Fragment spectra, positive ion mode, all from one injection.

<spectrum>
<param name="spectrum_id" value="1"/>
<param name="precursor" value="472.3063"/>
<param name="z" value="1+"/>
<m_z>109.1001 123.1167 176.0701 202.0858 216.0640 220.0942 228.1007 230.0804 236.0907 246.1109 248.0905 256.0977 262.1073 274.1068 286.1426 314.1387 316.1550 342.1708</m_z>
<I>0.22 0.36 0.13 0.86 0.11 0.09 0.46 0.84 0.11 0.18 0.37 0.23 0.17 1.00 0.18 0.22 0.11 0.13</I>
<ann>"C8H13+" "C9H15+" "C10H10NO2+" "C12H12NO2+" "C12H10NO3+" "" "C14H14NO2+" "C13H12NO3+" "C12H14NO4+" "C14H16NO3+" "C13H14NO4+" "" "C14H16NO4+" "C15H16NO4+" "C17H20NO3+" "C18H20NO4+" "C18H22NO4+" "C20H24NO4+"</ann>
</spectrum>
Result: Ion formula C28H42NO5+; adduct and structure open. Likely class: Prenol lipids. RT = 11.8 min

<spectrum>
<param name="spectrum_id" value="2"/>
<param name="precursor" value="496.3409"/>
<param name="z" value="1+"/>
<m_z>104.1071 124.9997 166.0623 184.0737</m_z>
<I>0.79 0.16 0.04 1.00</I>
<ann>"C5H14NO+" "C2H6O4P+" "C5H13NO3P+" "C5H15NO4P+"</ann>
</spectrum>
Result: [M+H]+ of LPC 16:0, C24H50NO7P (rule-based lipid annotation). Branching and the place of the chain on the backbone are not determined. RT = 11.8 min

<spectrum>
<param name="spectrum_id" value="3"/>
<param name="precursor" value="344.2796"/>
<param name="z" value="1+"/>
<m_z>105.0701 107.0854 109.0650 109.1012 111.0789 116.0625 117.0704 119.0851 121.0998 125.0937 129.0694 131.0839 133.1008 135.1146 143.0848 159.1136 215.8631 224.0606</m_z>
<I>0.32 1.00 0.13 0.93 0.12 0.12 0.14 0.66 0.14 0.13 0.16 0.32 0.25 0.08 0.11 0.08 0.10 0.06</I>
<ann>"C8H9+" "C8H11+" "C7H9O+" "C8H13+" "" "C9H8+•" "C9H9+" "C9H11+" "" "" "C10H9+" "" "" "" "C11H11+" "" "" ""</ann>
</spectrum>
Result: Ion formula C19H38NO4+; adduct and structure open. RT = 11.9 min

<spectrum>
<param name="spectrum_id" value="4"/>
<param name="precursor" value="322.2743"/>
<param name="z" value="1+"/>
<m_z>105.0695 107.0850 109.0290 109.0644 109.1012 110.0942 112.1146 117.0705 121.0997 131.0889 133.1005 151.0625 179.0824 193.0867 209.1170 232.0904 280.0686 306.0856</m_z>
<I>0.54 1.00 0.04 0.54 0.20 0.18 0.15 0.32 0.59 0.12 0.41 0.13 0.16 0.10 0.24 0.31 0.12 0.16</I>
<ann>"C8H9+" "C8H11+" "C6H5O2+" "C7H9O+" "C8H13+" "" "" "" "" "" "" "" "" "" "" "" "" ""</ann>
</spectrum>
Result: Ion formula C20H36NO2+; adduct and structure open. RT = 12.0 min

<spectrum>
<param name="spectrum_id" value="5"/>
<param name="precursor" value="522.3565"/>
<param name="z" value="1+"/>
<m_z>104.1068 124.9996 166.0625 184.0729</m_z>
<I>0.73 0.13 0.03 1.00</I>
<ann>"C5H14NO+" "C2H6O4P+" "" "C5H15NO4P+"</ann>
</spectrum>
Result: Level 3: LPC 18:1 | C26H52NO7P | [M+H]+. RT = 12.2 min

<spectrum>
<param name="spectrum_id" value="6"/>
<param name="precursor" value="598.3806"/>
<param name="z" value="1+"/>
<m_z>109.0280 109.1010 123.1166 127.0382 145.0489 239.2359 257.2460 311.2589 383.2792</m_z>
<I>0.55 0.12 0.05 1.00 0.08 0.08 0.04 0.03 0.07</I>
<ann>"C6H5O2+" "C8H13+" "C9H15+" "C6H7O3+" "C6H9O4+" "C16H31O+" "" "" ""</ann>
</spectrum>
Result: C28H56NO12+; most likely C28H52O12 as [M+NH4]+. No structure assigned. RT = 12.2 min

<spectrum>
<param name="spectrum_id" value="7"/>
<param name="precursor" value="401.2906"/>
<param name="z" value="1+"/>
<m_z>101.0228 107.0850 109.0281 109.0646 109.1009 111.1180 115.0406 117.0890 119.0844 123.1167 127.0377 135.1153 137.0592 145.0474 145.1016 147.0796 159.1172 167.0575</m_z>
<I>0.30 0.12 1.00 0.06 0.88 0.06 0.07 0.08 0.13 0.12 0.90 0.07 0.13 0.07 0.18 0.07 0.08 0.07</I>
<ann>"C4H5O3+" "C8H11+" "C6H5O2+" "C7H9O+" "C8H13+" "" "" "" "C9H11+" "C9H15+" "C6H7O3+" "" "C8H9O2+" "" "C11H13+" "C10H11O+" "C12H15+" ""</ann>
</spectrum>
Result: Ion formula C22H41O6+; adduct and structure open. RT = 12.3 min

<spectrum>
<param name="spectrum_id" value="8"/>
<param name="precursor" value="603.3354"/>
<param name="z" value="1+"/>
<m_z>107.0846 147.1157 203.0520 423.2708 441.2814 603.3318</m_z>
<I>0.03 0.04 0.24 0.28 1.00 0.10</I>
<ann>"" "C11H15+" "C6H12NaO6+" "C22H40NaO6+" "C22H42NaO7+" "precursor"</ann>
</spectrum>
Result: C28H52NaO12+; most likely C28H52O12 as [M+Na]+. No structure assigned. RT = 12.3 min

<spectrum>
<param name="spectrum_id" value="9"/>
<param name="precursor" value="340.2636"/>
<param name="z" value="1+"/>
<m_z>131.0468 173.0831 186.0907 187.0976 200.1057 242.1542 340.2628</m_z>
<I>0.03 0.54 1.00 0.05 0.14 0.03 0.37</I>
<ann>"" "C11H11NO+•" "C12H12NO+" "" "C13H14NO+" "C16H20NO+ loss of C7H14" "precursor"</ann>
</spectrum>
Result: Evocarpine, C23H33NO, [M+H]+, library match (level 2). SMILES CCCCC=CCCCCCCCc1cc(=O)c2ccccc2n1C Chain isomers are possible. (Organoheterocyclic compounds / Quinolines and derivatives). RT = 12.5 min

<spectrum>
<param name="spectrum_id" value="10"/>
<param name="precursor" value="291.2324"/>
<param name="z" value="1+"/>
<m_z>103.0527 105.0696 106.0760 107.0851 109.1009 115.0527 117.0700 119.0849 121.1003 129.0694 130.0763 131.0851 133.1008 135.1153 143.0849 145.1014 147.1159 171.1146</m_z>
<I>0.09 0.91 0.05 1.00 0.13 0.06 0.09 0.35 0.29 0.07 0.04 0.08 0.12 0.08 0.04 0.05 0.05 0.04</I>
<ann>"" "C8H9+" "" "C8H11+" "C8H13+" "" "C9H9+" "C9H11+" "" "C10H9+" "" "C10H11+" "" "" "C11H11+" "C11H13+" "C11H15+" ""</ann>
</spectrum>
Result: Ion formula C19H31O2+; adduct and structure open. RT = 12.5 min

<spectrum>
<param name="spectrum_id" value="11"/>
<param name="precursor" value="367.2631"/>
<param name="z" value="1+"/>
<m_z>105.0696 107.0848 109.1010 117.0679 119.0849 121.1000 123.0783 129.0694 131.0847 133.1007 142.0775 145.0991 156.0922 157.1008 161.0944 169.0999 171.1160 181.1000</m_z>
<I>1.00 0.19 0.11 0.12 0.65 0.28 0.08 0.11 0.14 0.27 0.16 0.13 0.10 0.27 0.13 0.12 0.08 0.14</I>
<ann>"C8H9+" "C8H11+" "C8H13+" "" "C9H11+" "" "" "C10H9+" "C10H11+" "" "C11H10+•" "" "" "C12H13+" "" "C13H13+" "C13H15+" "C14H13+"</ann>
</spectrum>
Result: Ion formula C25H35O2+; adduct and structure open. Likely class: Prenol lipids. RT = 12.6 min

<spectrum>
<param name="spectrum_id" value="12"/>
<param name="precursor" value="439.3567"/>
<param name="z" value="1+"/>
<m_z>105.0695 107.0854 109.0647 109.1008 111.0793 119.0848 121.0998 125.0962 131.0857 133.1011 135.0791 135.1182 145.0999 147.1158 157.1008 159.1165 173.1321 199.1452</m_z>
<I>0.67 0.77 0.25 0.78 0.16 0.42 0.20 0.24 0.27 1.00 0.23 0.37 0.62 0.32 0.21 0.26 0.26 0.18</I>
<ann>"C8H9+" "C8H11+" "C7H9O+" "C8H13+" "C7H11O+" "C9H11+" "" "C8H13O+" "C10H11+" "" "C9H11O+" "" "C11H13+" "C11H15+" "C12H13+" "C12H15+" "C13H17+" ""</ann>
</spectrum>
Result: Ion formula C30H47O2+; adduct and structure open. RT = 12.6 min

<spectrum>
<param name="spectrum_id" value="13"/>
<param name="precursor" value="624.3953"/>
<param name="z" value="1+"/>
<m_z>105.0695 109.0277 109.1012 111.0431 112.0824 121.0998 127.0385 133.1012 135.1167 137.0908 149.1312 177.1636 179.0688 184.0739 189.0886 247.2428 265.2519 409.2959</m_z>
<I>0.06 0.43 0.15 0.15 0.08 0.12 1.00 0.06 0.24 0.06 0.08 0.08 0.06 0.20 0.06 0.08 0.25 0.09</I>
<ann>"C8H9+" "C6H5O2+" "C8H13+" "C6H7O2+" "" "" "C6H7O3+" "" "C10H15+" "" "C11H17+" "C13H21+" "C10H11O3+" "" "" "" "C18H33O+" ""</ann>
</spectrum>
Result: C30H58NO12+; most likely C30H54O12 as [M+NH4]+. No structure assigned. RT = 12.6 min

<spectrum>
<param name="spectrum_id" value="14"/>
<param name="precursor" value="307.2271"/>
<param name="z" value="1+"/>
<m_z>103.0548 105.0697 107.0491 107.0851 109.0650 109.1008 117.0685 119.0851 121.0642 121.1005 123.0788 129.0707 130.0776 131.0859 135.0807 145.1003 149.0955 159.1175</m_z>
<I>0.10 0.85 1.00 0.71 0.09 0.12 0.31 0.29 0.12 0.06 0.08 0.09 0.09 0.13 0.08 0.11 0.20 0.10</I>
<ann>"C8H7+" "C8H9+" "C7H7O+" "C8H11+" "C7H9O+" "C8H13+" "C9H9+" "C9H11+" "C8H9O+" "" "" "" "" "C10H11+" "C9H11O+" "C11H13+" "C10H13O+" ""</ann>
</spectrum>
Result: Ion formula C19H31O3+; adduct and structure open. RT = 12.9 min

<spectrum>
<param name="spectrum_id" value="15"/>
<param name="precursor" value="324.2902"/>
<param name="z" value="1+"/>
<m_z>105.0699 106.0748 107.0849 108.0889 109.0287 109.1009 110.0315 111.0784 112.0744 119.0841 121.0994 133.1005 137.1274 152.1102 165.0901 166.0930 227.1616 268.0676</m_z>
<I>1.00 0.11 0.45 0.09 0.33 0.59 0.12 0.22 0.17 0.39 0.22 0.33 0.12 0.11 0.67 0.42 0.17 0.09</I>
<ann>"C8H9+" "" "C8H11+" "" "C6H5O2+" "C8H13+" "" "" "" "" "" "" "" "" "C10H13O2+" "" "" ""</ann>
</spectrum>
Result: Ion formula C20H38NO2+; adduct and structure open. RT = 12.9 min

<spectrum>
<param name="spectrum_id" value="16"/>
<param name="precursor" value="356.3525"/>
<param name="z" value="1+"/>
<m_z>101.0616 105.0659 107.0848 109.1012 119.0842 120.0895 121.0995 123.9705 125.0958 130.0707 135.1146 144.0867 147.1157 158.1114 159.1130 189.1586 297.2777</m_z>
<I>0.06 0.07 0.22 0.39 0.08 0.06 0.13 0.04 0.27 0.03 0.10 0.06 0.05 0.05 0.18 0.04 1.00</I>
<ann>"" "" "C8H11+" "C8H13+" "C9H11+" "" "" "" "C8H13O+" "" "" "" "C11H15+" "" "" "" "C19H37O2+ loss of C3H9N"</ann>
</spectrum>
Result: Ion formula C22H46NO2+; adduct and structure open. RT = 12.9 min

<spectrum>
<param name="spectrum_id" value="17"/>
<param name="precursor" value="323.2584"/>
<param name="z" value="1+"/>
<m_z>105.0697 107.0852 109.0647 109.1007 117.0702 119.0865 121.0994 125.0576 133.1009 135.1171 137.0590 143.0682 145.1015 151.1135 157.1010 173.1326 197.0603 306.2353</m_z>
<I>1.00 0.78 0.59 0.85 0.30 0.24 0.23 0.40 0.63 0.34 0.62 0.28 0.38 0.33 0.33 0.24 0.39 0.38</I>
<ann>"C8H9+" "C8H11+" "C7H9O+" "C8H13+" "C9H9+" "" "" "" "" "C10H15+" "C8H9O2+" "" "C11H13+" "" "C12H13+" "C13H17+" "" ""</ann>
</spectrum>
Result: Ion formula C20H35O3+; adduct and structure open. Likely class: Prenol lipids. RT = 13.0 min

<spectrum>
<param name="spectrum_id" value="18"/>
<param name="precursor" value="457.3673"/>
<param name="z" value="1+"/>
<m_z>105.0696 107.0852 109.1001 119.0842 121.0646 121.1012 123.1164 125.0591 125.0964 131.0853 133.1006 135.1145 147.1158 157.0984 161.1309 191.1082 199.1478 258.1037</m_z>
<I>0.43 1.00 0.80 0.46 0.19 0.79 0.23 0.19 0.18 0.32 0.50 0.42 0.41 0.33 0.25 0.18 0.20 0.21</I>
<ann>"C8H9+" "C8H11+" "C8H13+" "C9H11+" "C8H9O+" "" "C9H15+" "" "" "C10H11+" "" "" "C11H15+" "" "" "" "C15H19+" ""</ann>
</spectrum>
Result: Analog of Orbifomitellic acid (CC(C)=CCCC(C)C1CCC2(C)C3=C(CCC12C)C1(C)CCC(O)C(C)(C(=O)O)C1CC3=O); mass difference -13.9793, +H2 -O. Formula C30H48O3, [M+H]+. The formula is firmer than the structure. RT = 13.0 min

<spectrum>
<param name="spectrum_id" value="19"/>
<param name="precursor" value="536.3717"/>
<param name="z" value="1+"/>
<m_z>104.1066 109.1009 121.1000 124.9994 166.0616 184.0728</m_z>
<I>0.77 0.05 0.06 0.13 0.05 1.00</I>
<ann>"C5H14NO+" "C8H13+" "" "C2H6O4P+" "C5H13NO3P+" "C5H15NO4P+"</ann>
</spectrum>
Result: [M+H]+ of LPC 19:1, C27H54NO7P (rule-based lipid annotation). The chain is known only by its carbons and double bonds. RT = 13.0 min

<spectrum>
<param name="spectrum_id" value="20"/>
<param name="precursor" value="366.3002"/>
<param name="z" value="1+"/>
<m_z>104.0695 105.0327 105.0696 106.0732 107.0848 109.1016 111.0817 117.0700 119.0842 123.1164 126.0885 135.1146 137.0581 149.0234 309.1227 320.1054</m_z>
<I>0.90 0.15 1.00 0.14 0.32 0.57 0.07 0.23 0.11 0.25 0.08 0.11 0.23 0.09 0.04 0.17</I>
<ann>"C4H10NO2+" "C7H5O+" "C8H9+" "" "C8H11+" "C8H13+" "" "C9H9+" "C9H11+" "C9H15+" "" "" "" "" "" ""</ann>
</spectrum>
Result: Ion formula C22H40NO3+; adduct and structure open. RT = 13.1 min

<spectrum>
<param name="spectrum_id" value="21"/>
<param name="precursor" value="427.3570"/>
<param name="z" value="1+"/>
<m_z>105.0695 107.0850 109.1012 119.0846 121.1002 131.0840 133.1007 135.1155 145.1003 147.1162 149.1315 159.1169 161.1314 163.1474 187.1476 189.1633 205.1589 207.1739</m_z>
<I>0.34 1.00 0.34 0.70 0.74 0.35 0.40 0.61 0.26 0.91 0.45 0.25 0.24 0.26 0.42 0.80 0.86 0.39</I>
<ann>"C8H9+" "C8H11+" "C8H13+" "C9H11+" "" "" "" "C10H15+" "C11H13+" "C11H15+" "C11H17+" "C12H15+" "C12H17+" "C12H19+" "C14H19+" "C14H21+" "C14H21O+" "C14H23O+"</ann>
</spectrum>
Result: Ion formula C29H47O2+; adduct and structure open. Likely class: Prenol lipids. RT = 13.1 min

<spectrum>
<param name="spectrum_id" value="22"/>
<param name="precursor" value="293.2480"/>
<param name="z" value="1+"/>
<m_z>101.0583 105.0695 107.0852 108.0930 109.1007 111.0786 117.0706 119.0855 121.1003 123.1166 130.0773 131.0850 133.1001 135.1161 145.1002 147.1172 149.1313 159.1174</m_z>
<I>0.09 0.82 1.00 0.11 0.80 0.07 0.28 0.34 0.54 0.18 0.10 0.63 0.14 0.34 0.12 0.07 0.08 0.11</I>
<ann>"" "C8H9+" "C8H11+" "" "C8H13+" "" "" "C9H11+" "" "C9H15+" "C10H10+•" "C10H11+" "" "C10H15+" "C11H13+" "C11H15+" "C11H17+" ""</ann>
</spectrum>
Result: Ion formula C19H33O2+; adduct and structure open. RT = 13.2 min

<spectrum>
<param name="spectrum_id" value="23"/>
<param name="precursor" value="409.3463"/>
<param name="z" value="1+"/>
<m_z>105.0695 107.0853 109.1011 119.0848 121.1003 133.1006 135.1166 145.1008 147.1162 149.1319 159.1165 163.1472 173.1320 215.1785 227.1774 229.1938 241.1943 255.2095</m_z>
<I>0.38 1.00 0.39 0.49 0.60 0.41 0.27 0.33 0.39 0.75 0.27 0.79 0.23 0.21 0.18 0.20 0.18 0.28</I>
<ann>"C8H9+" "C8H11+" "C8H13+" "C9H11+" "" "" "C10H15+" "C11H13+" "C11H15+" "C11H17+" "C12H15+" "C12H19+" "C13H17+" "C16H23+" "C17H23+" "C17H25+" "C18H25+" "C19H27+"</ann>
</spectrum>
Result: Ion formula C29H45O+; adduct and structure open. RT = 13.2 min

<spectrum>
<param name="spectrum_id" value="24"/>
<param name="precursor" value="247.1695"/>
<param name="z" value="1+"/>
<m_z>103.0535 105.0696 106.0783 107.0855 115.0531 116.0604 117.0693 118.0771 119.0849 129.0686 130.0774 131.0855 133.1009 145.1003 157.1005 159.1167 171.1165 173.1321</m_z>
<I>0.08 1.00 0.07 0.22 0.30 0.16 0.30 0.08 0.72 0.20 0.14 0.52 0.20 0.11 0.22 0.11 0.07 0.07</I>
<ann>"C8H7+" "C8H9+" "" "C8H11+" "C9H7+" "" "C9H9+" "" "C9H11+" "C10H9+" "C10H10+•" "C10H11+" "" "C11H13+" "C12H13+ loss of C4H10O2" "C12H15+ loss of C4H8O2" "C13H15+ loss of C3H8O2" "C13H17+ loss of C3H6O2"</ann>
</spectrum>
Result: Ion formula C16H23O2+; adduct and structure open. RT = 13.3 min

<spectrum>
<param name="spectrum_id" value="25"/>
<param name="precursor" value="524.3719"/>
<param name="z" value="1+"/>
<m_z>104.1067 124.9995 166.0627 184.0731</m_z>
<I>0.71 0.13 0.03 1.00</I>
<ann>"C5H14NO+" "C2H6O4P+" "" "C5H15NO4P+"</ann>
</spectrum>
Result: lysophosphatidylcholine; LPC 18:0; C26H54NO7P; [M+H]+. Branching and the place of the chain on the backbone are not determined. RT = 13.3 min

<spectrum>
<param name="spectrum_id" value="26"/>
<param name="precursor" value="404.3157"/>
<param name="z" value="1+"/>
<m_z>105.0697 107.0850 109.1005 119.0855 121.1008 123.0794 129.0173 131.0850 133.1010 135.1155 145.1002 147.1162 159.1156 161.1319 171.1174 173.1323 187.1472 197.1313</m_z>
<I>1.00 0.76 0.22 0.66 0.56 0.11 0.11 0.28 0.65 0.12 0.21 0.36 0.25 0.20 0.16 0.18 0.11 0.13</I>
<ann>"C8H9+" "C8H11+" "C8H13+" "C9H11+" "" "C8H11O+" "" "C10H11+" "" "C10H15+" "C11H13+" "C11H15+" "C12H15+" "C12H17+" "" "C13H17+" "C14H19+" "C15H17+"</ann>
</spectrum>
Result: Ion formula C25H42NO3+; adduct and structure open. RT = 13.4 min

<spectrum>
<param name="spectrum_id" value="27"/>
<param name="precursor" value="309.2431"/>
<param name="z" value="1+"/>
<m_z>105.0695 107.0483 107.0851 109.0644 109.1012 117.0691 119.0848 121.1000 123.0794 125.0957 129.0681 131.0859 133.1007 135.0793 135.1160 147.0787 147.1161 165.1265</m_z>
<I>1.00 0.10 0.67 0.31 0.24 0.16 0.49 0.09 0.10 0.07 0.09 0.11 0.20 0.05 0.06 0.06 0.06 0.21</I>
<ann>"C8H9+" "C7H7O+" "C8H11+" "C7H9O+" "C8H13+" "C9H9+" "C9H11+" "" "C8H11O+" "C8H13O+" "" "C10H11+" "" "C9H11O+" "C10H15+" "" "C11H15+" "C11H17O+"</ann>
</spectrum>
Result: C19H33O3+; most likely C19H32O3 as [M+H]+. No structure assigned. RT = 13.6 min

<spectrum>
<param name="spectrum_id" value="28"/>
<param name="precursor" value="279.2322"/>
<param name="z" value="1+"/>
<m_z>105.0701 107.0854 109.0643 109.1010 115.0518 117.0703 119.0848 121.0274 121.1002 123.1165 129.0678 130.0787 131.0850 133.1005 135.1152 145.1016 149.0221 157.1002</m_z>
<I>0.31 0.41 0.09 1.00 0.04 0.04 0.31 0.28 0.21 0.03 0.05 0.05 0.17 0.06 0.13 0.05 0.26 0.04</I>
<ann>"C8H9+" "C8H11+" "C7H9O+" "C8H13+" "" "C9H9+" "C9H11+" "" "" "" "" "" "C10H11+" "" "" "C11H13+" "" ""</ann>
</spectrum>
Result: Ion formula C18H31O2+; adduct and structure open. RT = 13.7 min

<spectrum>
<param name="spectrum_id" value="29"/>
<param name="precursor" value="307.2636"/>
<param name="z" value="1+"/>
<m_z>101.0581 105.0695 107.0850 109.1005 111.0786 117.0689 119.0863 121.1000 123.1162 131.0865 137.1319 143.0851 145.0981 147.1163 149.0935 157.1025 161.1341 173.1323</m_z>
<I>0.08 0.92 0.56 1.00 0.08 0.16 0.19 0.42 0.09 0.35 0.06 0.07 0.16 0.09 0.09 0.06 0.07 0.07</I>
<ann>"" "C8H9+" "C8H11+" "C8H13+" "" "C9H9+" "" "" "C9H15+" "" "C10H17+" "C11H11+" "" "C11H15+" "" "" "" ""</ann>
</spectrum>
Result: Ion formula C20H35O2+; adduct and structure open. RT = 13.7 min

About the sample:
Organism: Oldenlandia diffusa
Mass spectrometer: 6545 Q-TOF LC/MS
Preparation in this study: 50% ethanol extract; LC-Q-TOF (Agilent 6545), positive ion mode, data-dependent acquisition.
Extract: 50% ethanol
Material: herbal medicine (traditional Chinese medicine) extract
Title: TCM BHSSC 50% EtOH extract Positive ion data
